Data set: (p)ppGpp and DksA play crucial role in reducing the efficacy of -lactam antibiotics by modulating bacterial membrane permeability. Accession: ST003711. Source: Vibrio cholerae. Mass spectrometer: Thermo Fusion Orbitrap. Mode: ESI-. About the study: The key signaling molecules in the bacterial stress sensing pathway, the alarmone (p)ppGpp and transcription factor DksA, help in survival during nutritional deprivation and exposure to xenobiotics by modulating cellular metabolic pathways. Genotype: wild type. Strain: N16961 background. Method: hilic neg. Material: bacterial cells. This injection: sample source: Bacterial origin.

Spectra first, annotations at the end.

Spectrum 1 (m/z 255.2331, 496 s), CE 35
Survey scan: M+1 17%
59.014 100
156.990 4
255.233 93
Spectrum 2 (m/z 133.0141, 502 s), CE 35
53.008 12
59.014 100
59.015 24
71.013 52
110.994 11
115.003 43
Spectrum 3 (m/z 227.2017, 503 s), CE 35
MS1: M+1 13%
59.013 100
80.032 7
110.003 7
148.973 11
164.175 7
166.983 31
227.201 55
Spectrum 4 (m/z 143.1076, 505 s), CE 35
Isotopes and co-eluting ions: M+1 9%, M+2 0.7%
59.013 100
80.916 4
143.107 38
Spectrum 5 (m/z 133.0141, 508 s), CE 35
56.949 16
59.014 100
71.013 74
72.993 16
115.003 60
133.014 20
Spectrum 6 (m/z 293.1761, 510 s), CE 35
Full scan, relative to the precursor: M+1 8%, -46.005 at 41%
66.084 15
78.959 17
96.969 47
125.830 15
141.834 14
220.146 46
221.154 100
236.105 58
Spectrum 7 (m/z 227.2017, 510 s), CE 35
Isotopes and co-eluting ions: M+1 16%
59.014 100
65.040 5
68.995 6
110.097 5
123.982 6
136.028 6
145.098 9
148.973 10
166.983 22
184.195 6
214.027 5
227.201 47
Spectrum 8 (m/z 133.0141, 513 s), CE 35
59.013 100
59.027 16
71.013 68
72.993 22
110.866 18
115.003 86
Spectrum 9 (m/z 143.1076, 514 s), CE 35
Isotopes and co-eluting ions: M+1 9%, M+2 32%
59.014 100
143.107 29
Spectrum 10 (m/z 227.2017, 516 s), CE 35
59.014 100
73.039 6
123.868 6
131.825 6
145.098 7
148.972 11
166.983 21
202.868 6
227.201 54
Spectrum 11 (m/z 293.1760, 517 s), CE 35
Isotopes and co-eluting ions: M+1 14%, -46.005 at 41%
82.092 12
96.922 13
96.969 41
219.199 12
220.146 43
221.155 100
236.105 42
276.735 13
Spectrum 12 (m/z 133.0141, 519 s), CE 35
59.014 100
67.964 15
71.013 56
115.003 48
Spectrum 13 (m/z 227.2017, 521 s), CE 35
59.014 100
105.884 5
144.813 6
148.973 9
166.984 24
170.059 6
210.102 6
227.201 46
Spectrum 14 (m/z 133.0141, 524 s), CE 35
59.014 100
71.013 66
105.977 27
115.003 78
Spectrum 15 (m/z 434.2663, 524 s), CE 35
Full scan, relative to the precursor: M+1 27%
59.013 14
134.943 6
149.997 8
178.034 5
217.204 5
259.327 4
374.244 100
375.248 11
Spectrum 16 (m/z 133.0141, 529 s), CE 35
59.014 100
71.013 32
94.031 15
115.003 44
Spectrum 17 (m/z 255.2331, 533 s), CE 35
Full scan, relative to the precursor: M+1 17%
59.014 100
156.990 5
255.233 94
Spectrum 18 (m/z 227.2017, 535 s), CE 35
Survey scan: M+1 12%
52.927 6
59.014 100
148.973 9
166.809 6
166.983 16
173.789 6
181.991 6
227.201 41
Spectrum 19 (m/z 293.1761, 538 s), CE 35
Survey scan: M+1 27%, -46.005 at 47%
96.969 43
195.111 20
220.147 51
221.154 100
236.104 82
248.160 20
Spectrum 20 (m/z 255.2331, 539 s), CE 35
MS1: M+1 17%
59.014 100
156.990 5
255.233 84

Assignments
1 (255.2331): C16H31O2-; most likely C16H32O2 as [M-H]-. No structure assigned.
Assigned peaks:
- 59.014: C2H3O2- (C14H28 lost)
- 255.233: precursor
Chance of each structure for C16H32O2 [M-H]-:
- Palmitic acid, CCCCCCCCCCCCCCCC(=O)O: 0.30
- Tetradecyl acetate, CCCCCCCCCCCCCCOC(C)=O: 0.07
- something else: 0.63
2 (133.0141): The ion is C4H5O5-.
Assigned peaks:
- 59.014: C2H3O2- (C2H2O3 lost)
- 71.013: C3H3O2- (CH2O3 lost)
- 115.003: C4H3O4- (H2O lost)
3 (227.2017): C14H27O2-; most likely C14H28O2 as [M-H]-. No structure assigned.
Assigned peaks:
- 59.013: C2H3O2- (C12H24 lost)
- 227.201: precursor
Chance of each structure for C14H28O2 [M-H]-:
- Dodecyl acetate, CCCCCCCCCCCCOC(C)=O: 0.11
- Myristic acid, CCCCCCCCCCCCCC(=O)O: 0.10
- something else: 0.79
4 (143.1076): C8H15O2-; most likely C8H16O2 as [M-H]-. No structure assigned.
Assigned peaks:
- 59.013: C2H3O2- (C6H12 lost)
- 143.107: precursor
Chance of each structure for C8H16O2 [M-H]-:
- Hexyl acetate, CCCCCCOC(C)=O: 0.25
- something else: 0.75
5 (133.0141): The ion is C4H5O5-.
Assigned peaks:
- 59.014: C2H3O2- (C2H2O3 lost)
- 71.013: C3H3O2- (CH2O3 lost)
- 72.993: C2HO3- (C2H4O2 lost)
- 115.003: C4H3O4- (H2O lost)
- 133.014: precursor
6 (293.1761): The ion is C17H25O4-.
Assigned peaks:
- 220.146: C14H20O2-•
- 221.154: C14H21O2- (C3H4O2 lost)
- 236.105: C13H16O4-•
7 (227.2017): C14H27O2-; most likely C14H28O2 as [M-H]-. No structure assigned.
Assigned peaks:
- 59.014: C2H3O2- (C12H24 lost)
- 65.040: C5H5- (C9H22O2 lost)
- 227.201: precursor
Chance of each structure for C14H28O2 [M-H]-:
- Dodecyl acetate, CCCCCCCCCCCCOC(C)=O: 0.11
- Myristic acid, CCCCCCCCCCCCCC(=O)O: 0.10
- something else: 0.79
8 (133.0141): The ion is C4H5O5-.
Assigned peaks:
- 59.013: C2H3O2- (C2H2O3 lost)
- 71.013: C3H3O2- (CH2O3 lost)
- 72.993: C2HO3- (C2H4O2 lost)
- 115.003: C4H3O4- (H2O lost)
9 (143.1076): C8H15O2-; most likely C8H16O2 as [M-H]-. No structure assigned.
Assigned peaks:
- 59.014: C2H3O2- (C6H12 lost)
- 143.107: precursor
Chance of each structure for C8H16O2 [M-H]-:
- Hexyl acetate, CCCCCCOC(C)=O: 0.25
- something else: 0.75
10 (227.2017): C14H27O2-; most likely C14H28O2 as [M-H]-. No structure assigned.
Assigned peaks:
- 59.014: C2H3O2- (C12H24 lost)
- 227.201: precursor
Chance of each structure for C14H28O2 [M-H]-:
- Dodecyl acetate, CCCCCCCCCCCCOC(C)=O: 0.11
- Myristic acid, CCCCCCCCCCCCCC(=O)O: 0.10
- something else: 0.79
11 (293.1760): The ion is C17H25O4-.
Assigned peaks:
- 220.146: C14H20O2-•
- 221.155: C14H21O2- (C3H4O2 lost)
- 236.105: C13H16O4-•
12 (133.0141): The ion is C4H5O5-.
Assigned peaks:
- 59.014: C2H3O2- (C2H2O3 lost)
- 71.013: C3H3O2- (CH2O3 lost)
- 115.003: C4H3O4- (H2O lost)
13 (227.2017): C14H27O2-; most likely C14H28O2 as [M-H]-. No structure assigned.
Assigned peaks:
- 59.014: C2H3O2- (C12H24 lost)
- 227.201: precursor
Chance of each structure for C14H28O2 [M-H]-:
- Dodecyl acetate, CCCCCCCCCCCCOC(C)=O: 0.11
- Myristic acid, CCCCCCCCCCCCCC(=O)O: 0.10
- something else: 0.79
14 (133.0141): The ion is C4H5O5-.
Assigned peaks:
- 59.014: C2H3O2- (C2H2O3 lost)
- 71.013: C3H3O2- (CH2O3 lost)
- 115.003: C4H3O4- (H2O lost)
15 (434.2663): The ion is C23H36N3O5-.
Assigned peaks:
- 59.013: C2H3O2-
- 374.244: C21H32N3O3- (C2H4O2 lost)
16 (133.0141): The ion is C4H5O5-.
Assigned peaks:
- 59.014: C2H3O2- (C2H2O3 lost)
- 71.013: C3H3O2- (CH2O3 lost)
- 115.003: C4H3O4- (H2O lost)
17 (255.2331): C16H31O2-; most likely C16H32O2 as [M-H]-. No structure assigned.
Assigned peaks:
- 59.014: C2H3O2- (C14H28 lost)
- 255.233: precursor
Chance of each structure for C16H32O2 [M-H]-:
- Palmitic acid, CCCCCCCCCCCCCCCC(=O)O: 0.30
- Tetradecyl acetate, CCCCCCCCCCCCCCOC(C)=O: 0.07
- something else: 0.63
18 (227.2017): C14H27O2-; most likely C14H28O2 as [M-H]-. No structure assigned.
Assigned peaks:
- 59.014: C2H3O2- (C12H24 lost)
- 227.201: precursor
Chance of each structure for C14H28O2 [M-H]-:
- Dodecyl acetate, CCCCCCCCCCCCOC(C)=O: 0.11
- Myristic acid, CCCCCCCCCCCCCC(=O)O: 0.10
- something else: 0.79
19 (293.1761): The ion is C17H25O4-.
Assigned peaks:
- 220.147: C14H20O2-•
- 221.154: C14H21O2- (C3H4O2 lost)
- 236.104: C13H16O4-•
20 (255.2331): C16H31O2-; most likely C16H32O2 as [M-H]-. No structure assigned.
Assigned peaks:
- 59.014: C2H3O2- (C14H28 lost)
- 255.233: precursor
Chance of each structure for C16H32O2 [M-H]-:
- Palmitic acid, CCCCCCCCCCCCCCCC(=O)O: 0.30
- Tetradecyl acetate, CCCCCCCCCCCCCCOC(C)=O: 0.07
- something else: 0.63
